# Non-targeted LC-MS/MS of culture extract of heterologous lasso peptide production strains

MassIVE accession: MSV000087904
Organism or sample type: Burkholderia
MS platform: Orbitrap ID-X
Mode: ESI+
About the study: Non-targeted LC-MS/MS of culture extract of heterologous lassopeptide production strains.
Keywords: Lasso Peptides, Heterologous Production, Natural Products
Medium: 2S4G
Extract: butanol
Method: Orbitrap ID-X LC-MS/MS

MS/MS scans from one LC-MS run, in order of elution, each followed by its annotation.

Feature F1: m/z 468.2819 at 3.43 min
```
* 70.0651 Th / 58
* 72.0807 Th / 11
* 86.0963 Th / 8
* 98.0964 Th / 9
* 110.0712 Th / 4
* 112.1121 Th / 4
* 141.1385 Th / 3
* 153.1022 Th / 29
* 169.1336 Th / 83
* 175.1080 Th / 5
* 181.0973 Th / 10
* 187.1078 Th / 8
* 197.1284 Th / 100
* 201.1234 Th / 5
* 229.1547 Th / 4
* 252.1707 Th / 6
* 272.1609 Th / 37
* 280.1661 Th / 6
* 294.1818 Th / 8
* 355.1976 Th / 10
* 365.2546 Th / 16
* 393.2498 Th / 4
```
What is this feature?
Likely formula C22H37N5O6 ([M+H]+, ion C22H38N5O6+). Likely class: Polypeptides.
Annotated peaks: 70.0651: C4H8N+; 72.0807: C4H10N+; 86.0963: C5H12N+; 98.0964: C6H12N+; 110.0712: C5H8N3+; 153.1022: C8H13N2O+; 169.1336: C9H17N2O+; 175.1080: C7H15N2O3+; 181.0973: C9H13N2O2+; 187.1078: C8H15N2O3+; 197.1284: C10H17N2O2+; 201.1234: C9H17N2O3+; 252.1707: C13H22N3O2+; 272.1609: C12H22N3O4+; 280.1661: C14H22N3O3+; 294.1818: C15H24N3O3+; 355.1976: C16H27N4O5+; 365.2546: C19H33N4O3+; 393.2498: C20H33N4O4+ (loss of C2H5NO2)

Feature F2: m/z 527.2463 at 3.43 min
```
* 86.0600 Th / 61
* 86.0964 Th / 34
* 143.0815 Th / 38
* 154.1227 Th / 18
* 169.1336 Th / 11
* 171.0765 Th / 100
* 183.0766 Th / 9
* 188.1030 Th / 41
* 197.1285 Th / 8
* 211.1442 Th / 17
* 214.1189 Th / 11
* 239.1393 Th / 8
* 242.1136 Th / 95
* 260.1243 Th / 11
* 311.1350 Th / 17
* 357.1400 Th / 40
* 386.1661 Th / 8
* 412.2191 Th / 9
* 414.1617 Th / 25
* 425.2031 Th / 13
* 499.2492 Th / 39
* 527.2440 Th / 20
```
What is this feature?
Likely formula C22H34N6O9 ([M+H]+, ion C22H35N6O9+).
Annotated peaks: 86.0600: C4H8NO+; 86.0964: C5H12N+; 143.0815: C6H11N2O2+; 154.1227: C9H16NO+; 169.1336: C9H17N2O+; 171.0765: C7H11N2O3+; 183.0766: C8H11N2O3+; 188.1030: C7H14N3O3+; 197.1285: C10H17N2O2+; 211.1442: C11H19N2O2+; 214.1189: C9H16N3O3+; 239.1393: C12H19N2O3+; 242.1136: C10H16N3O4+; 260.1243: C10H18N3O5+; 357.1400: C14H21N4O7+; 386.1661: C15H24N5O7+; 412.2191: C18H30N5O6+; 414.1617: C16H24N5O8+; 425.2031: C19H29N4O7+; 527.2440: C22H35N6O9+ (precursor)

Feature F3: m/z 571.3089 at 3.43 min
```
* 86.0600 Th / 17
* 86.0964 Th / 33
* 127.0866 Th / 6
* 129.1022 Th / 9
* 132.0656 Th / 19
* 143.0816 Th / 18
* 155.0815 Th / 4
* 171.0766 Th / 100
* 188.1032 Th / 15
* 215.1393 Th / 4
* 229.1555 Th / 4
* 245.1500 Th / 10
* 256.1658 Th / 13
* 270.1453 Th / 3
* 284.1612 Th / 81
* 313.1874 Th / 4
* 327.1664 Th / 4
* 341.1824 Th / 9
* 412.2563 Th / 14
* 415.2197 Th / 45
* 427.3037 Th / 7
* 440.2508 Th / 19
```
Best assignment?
Likely formula C25H42N6O9 ([M+H]+, ion C25H43N6O9+). Likely class: Carboxylic acids and derivatives.
Annotated peaks: 86.0600: C4H8NO+; 86.0964: C5H12N+; 127.0866: C6H11N2O+; 129.1022: C6H13N2O+; 132.0656: C5H10NO3+; 143.0816: C6H11N2O2+; 171.0766: C7H11N2O3+; 188.1032: C7H14N3O3+; 215.1393: C10H19N2O3+; 229.1555: C11H21N2O3+; 245.1500: C11H21N2O4+; 256.1658: C12H22N3O3+; 284.1612: C13H22N3O4+; 313.1874: C14H25N4O4+; 341.1824: C15H25N4O5+; 412.2563: C19H34N5O5+; 415.2197: C18H31N4O7+; 427.3037: C20H39N6O4+; 440.2508: C20H34N5O6+

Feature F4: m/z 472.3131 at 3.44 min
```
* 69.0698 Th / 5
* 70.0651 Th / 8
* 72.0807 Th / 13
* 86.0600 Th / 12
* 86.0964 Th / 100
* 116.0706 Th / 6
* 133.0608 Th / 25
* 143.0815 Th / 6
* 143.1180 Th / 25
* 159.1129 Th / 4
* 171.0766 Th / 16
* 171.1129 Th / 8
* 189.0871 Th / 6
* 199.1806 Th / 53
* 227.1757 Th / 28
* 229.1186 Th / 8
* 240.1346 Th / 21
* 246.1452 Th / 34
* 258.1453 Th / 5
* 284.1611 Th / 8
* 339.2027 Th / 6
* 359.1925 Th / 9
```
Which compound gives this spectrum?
Likely formula C22H41N5O6 ([M+H]+, ion C22H42N5O6+). Likely class: Polypeptides.
Annotated peaks: 69.0698: C5H9+; 70.0651: C4H8N+; 72.0807: C4H10N+; 86.0600: C4H8NO+; 86.0964: C5H12N+; 116.0706: C5H10NO2+; 133.0608: C4H9N2O3+; 143.0815: C6H11N2O2+; 143.1180: C7H15N2O+; 159.1129: C7H15N2O2+; 171.0766: C7H11N2O3+; 171.1129: C8H15N2O2+; 189.0871: C7H13N2O4+; 199.1806: C11H23N2O+; 227.1757: C12H23N2O2+; 229.1186: C10H17N2O4+; 240.1346: C11H18N3O3+; 246.1452: C10H20N3O4+; 258.1453: C11H20N3O4+; 284.1611: C13H22N3O4+; 339.2027: C16H27N4O4+; 359.1925: C15H27N4O6+

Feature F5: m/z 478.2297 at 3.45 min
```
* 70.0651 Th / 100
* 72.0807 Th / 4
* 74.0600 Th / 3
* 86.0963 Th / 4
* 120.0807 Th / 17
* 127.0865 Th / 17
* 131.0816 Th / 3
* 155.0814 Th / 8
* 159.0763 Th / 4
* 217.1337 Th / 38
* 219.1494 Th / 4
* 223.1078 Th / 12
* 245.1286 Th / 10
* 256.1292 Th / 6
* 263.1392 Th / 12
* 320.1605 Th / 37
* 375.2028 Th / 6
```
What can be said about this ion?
Likely formula C22H31N5O7 ([M+H]+, ion C22H32N5O7+). Likely class: Polypeptides.
Annotated peaks: 70.0651: C4H8N+; 86.0963: C5H12N+; 120.0807: C8H10N+; 127.0865: C6H11N2O+; 155.0814: C7H11N2O2+; 217.1337: C13H17N2O+; 223.1078: C11H15N2O3+; 245.1286: C14H17N2O2+; 256.1292: C11H18N3O4+; 263.1392: C14H19N2O3+; 320.1605: C16H22N3O4+; 375.2028: C19H27N4O4+
Ranked candidates for C22H31N5O7 [M+H]+: CC(O)C(N)C(=O)NCC(=O)N1CCCC1C(=O)NC(Cc1ccccc1)C(=O)NCC(=O)O (in silico): 0.15; something else: 0.85

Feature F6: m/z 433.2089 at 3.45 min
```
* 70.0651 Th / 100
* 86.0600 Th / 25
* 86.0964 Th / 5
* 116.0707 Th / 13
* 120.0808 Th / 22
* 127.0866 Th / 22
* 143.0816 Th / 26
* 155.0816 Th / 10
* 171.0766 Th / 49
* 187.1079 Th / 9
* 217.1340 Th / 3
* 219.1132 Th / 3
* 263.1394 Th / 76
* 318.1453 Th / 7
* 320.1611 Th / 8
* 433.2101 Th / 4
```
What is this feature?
Likely formula C21H28N4O6 ([M+H]+, ion C21H29N4O6+).
Annotated peaks: 70.0651: C4H8N+; 86.0600: C4H8NO+; 86.0964: C5H12N+; 116.0707: C5H10NO2+; 120.0808: C8H10N+; 127.0866: C6H11N2O+; 143.0816: C6H11N2O2+; 155.0816: C7H11N2O2+; 171.0766: C7H11N2O3+; 187.1079: C8H15N2O3+; 263.1394: C14H19N2O3+; 318.1453: C16H20N3O4+; 320.1611: C16H22N3O4+; 433.2101: C21H29N4O6+ (precursor)
Ranked candidates for C21H28N4O6 [M+H]+: O=C(O)C(Cc1ccccc1)NC(=O)C1CCCN1C(=O)CNC(=O)C1CC(O)CN1 (in silico): 0.11; something else: 0.89

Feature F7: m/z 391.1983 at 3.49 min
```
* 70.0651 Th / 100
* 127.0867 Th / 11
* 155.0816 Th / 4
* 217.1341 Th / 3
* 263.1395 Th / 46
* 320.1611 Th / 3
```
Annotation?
Likely formula C19H26N4O5 ([M+H]+, ion C19H27N4O5+). Likely class: Polypeptides.
Annotated peaks: 70.0651: C4H8N+; 127.0867: C6H11N2O+; 263.1395: C14H19N2O3+
Ranked candidates for C19H26N4O5 [M+H]+: CC(N)C(=O)NCC(=O)N1CCCC1C(=O)NC(Cc1ccccc1)C(=O)O (in silico): 0.20; something else: 0.80

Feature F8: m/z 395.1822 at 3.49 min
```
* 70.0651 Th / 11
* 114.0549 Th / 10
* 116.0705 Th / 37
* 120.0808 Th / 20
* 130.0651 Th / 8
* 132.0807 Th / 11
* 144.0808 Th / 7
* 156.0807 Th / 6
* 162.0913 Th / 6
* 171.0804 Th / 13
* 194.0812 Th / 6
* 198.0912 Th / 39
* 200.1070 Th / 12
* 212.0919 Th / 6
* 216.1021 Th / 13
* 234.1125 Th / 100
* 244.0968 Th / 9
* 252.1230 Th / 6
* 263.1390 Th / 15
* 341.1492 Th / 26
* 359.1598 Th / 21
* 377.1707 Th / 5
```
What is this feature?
Likely formula C19H26N2O7 ([M+H]+, ion C19H27N2O7+). Likely class: Carboxylic acids and derivatives.
Annotated peaks: 70.0651: C4H8N+; 114.0549: C5H8NO2+; 116.0705: C5H10NO2+; 120.0808: C8H10N+; 130.0651: C9H8N+; 132.0807: C9H10N+; 144.0808: C10H10N+; 156.0807: C11H10N+; 162.0913: C10H12NO+; 171.0804: C12H11O+; 194.0812: C10H12NO3+; 198.0912: C13H12NO+; 200.1070: C13H14NO+; 212.0919: C10H14NO4+; 216.1021: C13H14NO2+; 234.1125: C13H16NO3+; 244.0968: C14H14NO3+; 252.1230: C13H18NO4+; 263.1390: C14H19N2O3+; 341.1492: C19H21N2O4+ (loss of 3 H2O); 359.1598: C19H23N2O5+ (loss of 2 H2O); 377.1707: C19H25N2O6+ (loss of H2O)

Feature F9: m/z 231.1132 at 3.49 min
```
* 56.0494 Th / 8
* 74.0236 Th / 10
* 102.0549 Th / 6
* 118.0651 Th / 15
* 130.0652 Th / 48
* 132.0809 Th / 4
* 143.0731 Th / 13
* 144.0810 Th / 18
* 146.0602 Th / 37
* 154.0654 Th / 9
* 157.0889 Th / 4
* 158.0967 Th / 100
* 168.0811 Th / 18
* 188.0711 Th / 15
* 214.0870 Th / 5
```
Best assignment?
Putatively Tetrahydroharman-3-carboxylic acid (C13H14N2O2, [M+H]+): CC1NC(C(=O)O)Cc2c1[nH]c1ccccc21 Regioisomers cannot be ruled out by MS2.
Annotated peaks: 56.0494: C3H6N+; 74.0236: C2H4NO2+; 102.0549: C4H8NO2+; 118.0651: C8H8N+; 130.0652: C9H8N+ indolylmethyl (quinolinium); 132.0809: C9H10N+ (loss of C4H5NO2); 143.0731: C10H9N+•; 144.0810: C10H10N+ (loss of C3H5NO2); 146.0602: C9H8NO+ (loss of C4H7NO); 154.0654: C11H8N+ (loss of C2H7NO2); 158.0967: C11H12N+ (loss of C2H3NO2); 168.0811: C12H10N+ (loss of CH5NO2); 188.0711: C11H10NO2+ (loss of C2H5N); 214.0870: C13H12NO2+ (loss of NH3)

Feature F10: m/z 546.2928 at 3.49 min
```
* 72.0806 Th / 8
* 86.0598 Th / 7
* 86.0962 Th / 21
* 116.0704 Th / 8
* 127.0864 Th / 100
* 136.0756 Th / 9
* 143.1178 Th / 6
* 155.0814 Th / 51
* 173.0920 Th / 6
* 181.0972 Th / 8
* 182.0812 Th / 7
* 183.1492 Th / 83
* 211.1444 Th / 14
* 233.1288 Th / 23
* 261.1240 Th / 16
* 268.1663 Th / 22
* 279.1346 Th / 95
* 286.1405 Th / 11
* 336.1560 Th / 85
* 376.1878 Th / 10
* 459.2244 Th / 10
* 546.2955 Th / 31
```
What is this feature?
Likely formula C27H39N5O7 ([M+H]+, ion C27H40N5O7+).
Annotated peaks: 72.0806: C4H10N+; 86.0598: C4H8NO+; 86.0962: C5H12N+; 116.0704: C5H10NO2+; 127.0864: C6H11N2O+; 136.0756: C8H10NO+; 143.1178: C7H15N2O+; 155.0814: C7H11N2O2+; 173.0920: C7H13N2O3+; 181.0972: C9H13N2O2+; 182.0812: C9H12NO3+; 183.1492: C10H19N2O+; 211.1444: C11H19N2O2+; 233.1288: C13H17N2O2+; 261.1240: C14H17N2O3+; 268.1663: C13H22N3O3+; 279.1346: C14H19N2O4+; 286.1405: C12H20N3O5+; 336.1560: C16H22N3O5+; 376.1878: C19H26N3O5+; 459.2244: C23H31N4O6+ (loss of C4H9NO); 546.2955: C27H40N5O7+ (precursor)
Ranked candidates for C27H39N5O7 [M+H]+: CCC(C)C(NC(=O)C1CCCN1)C(=O)NCC(=O)N1CCCC1C(=O)NC(Cc1ccc(O)cc1)C(=O)O (in silico): 0.07; CC(C)CC(NC(=O)C1CCCN1)C(=O)NCC(=O)N1CCCC1C(=O)NC(Cc1ccc(O)cc1)C(=O)O (in silico): 0.03; something else: 0.90

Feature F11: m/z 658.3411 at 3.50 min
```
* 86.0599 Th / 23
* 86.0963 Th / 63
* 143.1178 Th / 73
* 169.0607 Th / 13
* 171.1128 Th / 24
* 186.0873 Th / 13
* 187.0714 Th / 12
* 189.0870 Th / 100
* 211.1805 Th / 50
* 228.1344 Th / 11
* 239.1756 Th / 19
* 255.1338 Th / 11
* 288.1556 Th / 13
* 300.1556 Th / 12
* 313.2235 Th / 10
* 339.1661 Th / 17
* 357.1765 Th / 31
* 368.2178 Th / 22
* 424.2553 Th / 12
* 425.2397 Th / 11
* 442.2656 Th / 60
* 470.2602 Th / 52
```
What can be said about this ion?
Likely formula C28H47N7O11 ([M+H]+, ion C28H48N7O11+).
Annotated peaks: 86.0599: C4H8NO+; 86.0963: C5H12N+; 143.1178: C7H15N2O+; 169.0607: C7H9N2O3+; 171.1128: C8H15N2O2+; 186.0873: C7H12N3O3+; 187.0714: C7H11N2O4+; 189.0870: C7H13N2O4+; 211.1805: C12H23N2O+; 228.1344: C10H18N3O3+; 239.1756: C13H23N2O2+; 255.1338: C12H19N2O4+; 288.1556: C12H22N3O5+; 300.1556: C13H22N3O5+; 313.2235: C15H29N4O3+; 368.2178: C18H30N3O5+

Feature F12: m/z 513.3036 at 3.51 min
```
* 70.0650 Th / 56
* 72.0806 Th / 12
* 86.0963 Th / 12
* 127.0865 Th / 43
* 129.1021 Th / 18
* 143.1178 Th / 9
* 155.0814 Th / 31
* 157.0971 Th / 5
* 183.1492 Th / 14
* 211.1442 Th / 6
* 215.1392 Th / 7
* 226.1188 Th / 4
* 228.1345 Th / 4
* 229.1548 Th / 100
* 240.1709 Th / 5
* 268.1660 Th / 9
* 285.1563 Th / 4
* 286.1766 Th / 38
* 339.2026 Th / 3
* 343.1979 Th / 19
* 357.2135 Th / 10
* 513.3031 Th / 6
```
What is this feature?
Likely formula C23H40N6O7 ([M+H]+, ion C23H41N6O7+). Likely class: Polypeptides.
Annotated peaks: 70.0650: C4H8N+; 72.0806: C4H10N+; 86.0963: C5H12N+; 127.0865: C6H11N2O+; 129.1021: C6H13N2O+; 143.1178: C7H15N2O+; 155.0814: C7H11N2O2+; 157.0971: C7H13N2O2+; 183.1492: C10H19N2O+; 211.1442: C11H19N2O2+; 215.1392: C10H19N2O3+; 226.1188: C10H16N3O3+; 229.1548: C11H21N2O3+; 240.1709: C12H22N3O2+; 268.1660: C13H22N3O3+; 286.1766: C13H24N3O4+; 343.1979: C15H27N4O5+; 357.2135: C16H29N4O5+; 513.3031: C23H41N6O7+ (precursor)

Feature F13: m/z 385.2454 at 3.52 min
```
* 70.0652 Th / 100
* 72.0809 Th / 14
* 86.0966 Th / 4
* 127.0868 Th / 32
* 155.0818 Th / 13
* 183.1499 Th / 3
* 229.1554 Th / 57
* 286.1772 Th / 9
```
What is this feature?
Likely formula C18H32N4O5 ([M+H]+, ion C18H33N4O5+). Likely class: Polypeptides.
Annotated peaks: 70.0652: C4H8N+; 72.0809: C4H10N+; 127.0868: C6H11N2O+; 155.0818: C7H11N2O2+; 229.1554: C11H21N2O3+; 286.1772: C13H24N3O4+ (loss of C5H9NO)
Ranked candidates for C18H32N4O5 [M+H]+: CC(C)CC(NC(=O)C1CCCN1C(=O)CNC(=O)C(N)C(C)C)C(=O)O (in silico): 0.04; CCC(C)C(NC(=O)C1CCCN1C(=O)CNC(=O)C(N)C(C)C)C(=O)O (in silico): 0.04; CCC(C)C(NC(=O)C1CCCN1C(=O)C(NC(=O)CN)C(C)C)C(=O)O (in silico): 0.03; something else: 0.89

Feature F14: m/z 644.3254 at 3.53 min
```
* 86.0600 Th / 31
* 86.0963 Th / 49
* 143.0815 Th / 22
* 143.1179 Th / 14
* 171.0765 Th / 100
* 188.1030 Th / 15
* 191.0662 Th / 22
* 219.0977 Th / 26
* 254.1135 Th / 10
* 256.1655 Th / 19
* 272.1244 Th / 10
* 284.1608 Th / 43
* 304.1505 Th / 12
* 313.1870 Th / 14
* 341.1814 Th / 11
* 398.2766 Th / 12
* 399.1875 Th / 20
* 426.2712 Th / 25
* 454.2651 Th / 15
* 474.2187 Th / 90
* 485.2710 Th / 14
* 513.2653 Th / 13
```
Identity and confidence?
Likely formula C27H45N7O11 ([M+H]+, ion C27H46N7O11+).
Annotated peaks: 86.0600: C4H8NO+; 86.0963: C5H12N+; 143.0815: C6H11N2O2+; 143.1179: C7H15N2O+; 171.0765: C7H11N2O3+; 188.1030: C7H14N3O3+; 191.0662: C6H11N2O5+; 219.0977: C8H15N2O5+; 254.1135: C11H16N3O4+; 256.1655: C12H22N3O3+; 272.1244: C11H18N3O5+; 284.1608: C13H22N3O4+; 304.1505: C12H22N3O6+; 474.2187: C19H32N5O9+; 513.2653: C22H37N6O8+

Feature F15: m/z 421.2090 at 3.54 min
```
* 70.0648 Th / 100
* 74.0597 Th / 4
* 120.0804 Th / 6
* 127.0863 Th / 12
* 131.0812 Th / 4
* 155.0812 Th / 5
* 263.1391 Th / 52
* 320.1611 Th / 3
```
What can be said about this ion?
Likely formula C20H28N4O6 ([M+H]+, ion C20H29N4O6+). Likely class: Polypeptides.
Annotated peaks: 70.0648: C4H8N+; 120.0804: C8H10N+; 127.0863: C6H11N2O+; 155.0812: C7H11N2O2+; 263.1391: C14H19N2O3+
Ranked candidates for C20H28N4O6 [M+H]+: CC(O)C(N)C(=O)NCC(=O)N1CCCC1C(=O)NC(Cc1ccccc1)C(=O)O (in silico): 0.17; something else: 0.83

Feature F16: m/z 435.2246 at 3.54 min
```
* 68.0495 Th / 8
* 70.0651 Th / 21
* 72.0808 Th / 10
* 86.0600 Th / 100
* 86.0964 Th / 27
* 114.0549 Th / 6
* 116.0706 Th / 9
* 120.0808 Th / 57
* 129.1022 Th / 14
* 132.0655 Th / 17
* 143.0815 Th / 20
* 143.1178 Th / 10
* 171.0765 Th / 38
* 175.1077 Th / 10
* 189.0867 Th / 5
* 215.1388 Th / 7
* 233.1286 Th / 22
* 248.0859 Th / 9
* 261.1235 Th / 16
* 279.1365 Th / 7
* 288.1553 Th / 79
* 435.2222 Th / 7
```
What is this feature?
Likely formula C21H30N4O6 ([M+H]+, ion C21H31N4O6+). Likely class: Carboxylic acids and derivatives.
Annotated peaks: 68.0495: C4H6N+; 70.0651: C4H8N+; 72.0808: C4H10N+; 86.0600: C4H8NO+; 86.0964: C5H12N+; 114.0549: C5H8NO2+; 116.0706: C5H10NO2+; 120.0808: C8H10N+; 129.1022: C6H13N2O+; 132.0655: C5H10NO3+; 143.0815: C6H11N2O2+; 143.1178: C7H15N2O+; 171.0765: C7H11N2O3+; 175.1077: C7H15N2O3+; 189.0867: C7H13N2O4+; 215.1388: C10H19N2O3+; 233.1286: C13H17N2O2+; 261.1235: C14H17N2O3+; 288.1553: C12H22N3O5+; 435.2222: C21H31N4O6+ (precursor)

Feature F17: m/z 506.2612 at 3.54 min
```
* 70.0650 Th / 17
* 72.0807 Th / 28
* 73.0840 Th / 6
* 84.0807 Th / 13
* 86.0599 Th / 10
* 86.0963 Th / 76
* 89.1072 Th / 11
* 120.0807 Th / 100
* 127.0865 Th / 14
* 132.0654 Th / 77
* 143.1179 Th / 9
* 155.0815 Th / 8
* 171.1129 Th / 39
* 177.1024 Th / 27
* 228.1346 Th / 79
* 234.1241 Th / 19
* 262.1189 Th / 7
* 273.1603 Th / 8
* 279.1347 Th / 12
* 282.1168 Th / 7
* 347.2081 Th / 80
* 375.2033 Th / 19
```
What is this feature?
Composition C24H36N5O7+; not identified further. Another ion of the same compound would help confirm this.
Annotated peaks: 70.0650: C4H8N+; 72.0807: C4H10N+; 84.0807: C5H10N+; 86.0599: C4H8NO+; 86.0963: C5H12N+; 89.1072: C4H13N2+; 120.0807: C8H10N+; 127.0865: C6H11N2O+; 132.0654: C5H10NO3+; 143.1179: C7H15N2O+; 155.0815: C7H11N2O2+; 171.1129: C8H15N2O2+; 177.1024: C10H13N2O+; 228.1346: C10H18N3O3+; 234.1241: C12H16N3O2+; 262.1189: C13H16N3O3+; 273.1603: C16H21N2O2+; 279.1347: C14H19N2O4+; 347.2081: C18H27N4O3+; 375.2033: C19H27N4O4+

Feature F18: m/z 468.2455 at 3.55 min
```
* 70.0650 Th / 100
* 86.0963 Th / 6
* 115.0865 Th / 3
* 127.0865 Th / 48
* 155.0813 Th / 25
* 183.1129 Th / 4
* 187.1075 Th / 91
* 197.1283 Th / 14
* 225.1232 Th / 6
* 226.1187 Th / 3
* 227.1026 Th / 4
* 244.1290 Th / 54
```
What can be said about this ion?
Composition C21H34N5O7+; not identified further.
Annotated peaks: 70.0650: C4H8N+; 86.0963: C5H12N+; 127.0865: C6H11N2O+; 155.0813: C7H11N2O2+; 183.1129: C9H15N2O2+; 187.1075: C8H15N2O3+; 197.1283: C10H17N2O2+; 225.1232: C11H17N2O3+; 244.1290: C10H18N3O4+

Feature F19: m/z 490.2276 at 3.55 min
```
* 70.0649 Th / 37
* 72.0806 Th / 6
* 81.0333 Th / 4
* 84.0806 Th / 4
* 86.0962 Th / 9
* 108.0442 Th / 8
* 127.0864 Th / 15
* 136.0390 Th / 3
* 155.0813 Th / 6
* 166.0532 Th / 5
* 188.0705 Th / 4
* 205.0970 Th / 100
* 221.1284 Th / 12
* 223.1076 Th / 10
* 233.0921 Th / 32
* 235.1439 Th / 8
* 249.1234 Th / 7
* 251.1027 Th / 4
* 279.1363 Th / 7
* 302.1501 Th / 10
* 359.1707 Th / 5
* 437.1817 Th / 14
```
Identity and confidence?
Likely formula C21H33N5O7 ([M+Na]+, ion C21H33N5NaO7+). Likely class: Polypeptides. Another ion of the same compound would help confirm this.
Annotated peaks: 70.0649: C4H8N+; 72.0806: C4H10N+; 81.0333: C5H5O+; 86.0962: C5H12N+; 108.0442: C6H6NO+; 127.0864: C6H11N2O+; 155.0813: C7H11N2O2+; 188.0705: C11H10NO2+; 205.0970: C11H13N2O2+; 221.1284: C12H17N2O2+; 223.1076: C11H15N2O3+; 233.0921: C12H13N2O3+; 235.1439: C13H19N2O2+; 249.1234: C13H17N2O3+; 251.1027: C12H15N2O4+; 279.1363: C17H20NaO2+; 302.1501: C16H20N3O3+

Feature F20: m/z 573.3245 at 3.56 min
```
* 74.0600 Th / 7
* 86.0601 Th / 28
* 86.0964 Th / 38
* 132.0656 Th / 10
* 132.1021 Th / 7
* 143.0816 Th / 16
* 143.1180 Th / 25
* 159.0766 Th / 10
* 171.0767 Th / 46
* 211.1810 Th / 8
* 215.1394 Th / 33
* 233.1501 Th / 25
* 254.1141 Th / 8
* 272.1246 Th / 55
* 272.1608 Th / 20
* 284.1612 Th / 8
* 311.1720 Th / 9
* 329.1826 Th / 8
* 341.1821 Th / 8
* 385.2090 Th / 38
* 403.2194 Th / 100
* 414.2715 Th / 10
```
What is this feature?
Likely formula C25H44N6O9 ([M+H]+, ion C25H45N6O9+). Likely class: Carboxylic acids and derivatives.
Annotated peaks: 74.0600: C3H8NO+; 86.0601: C4H8NO+; 86.0964: C5H12N+; 132.0656: C5H10NO3+; 132.1021: C6H14NO2+; 143.0816: C6H11N2O2+; 143.1180: C7H15N2O+; 159.0766: C6H11N2O3+; 171.0767: C7H11N2O3+; 211.1810: C12H23N2O+; 215.1394: C10H19N2O3+; 233.1501: C10H21N2O4+; 254.1141: C11H16N3O4+; 272.1246: C11H18N3O5+; 272.1608: C12H22N3O4+; 284.1612: C13H22N3O4+; 311.1720: C14H23N4O4+; 329.1826: C14H25N4O5+; 385.2090: C17H29N4O6+; 403.2194: C17H31N4O7+
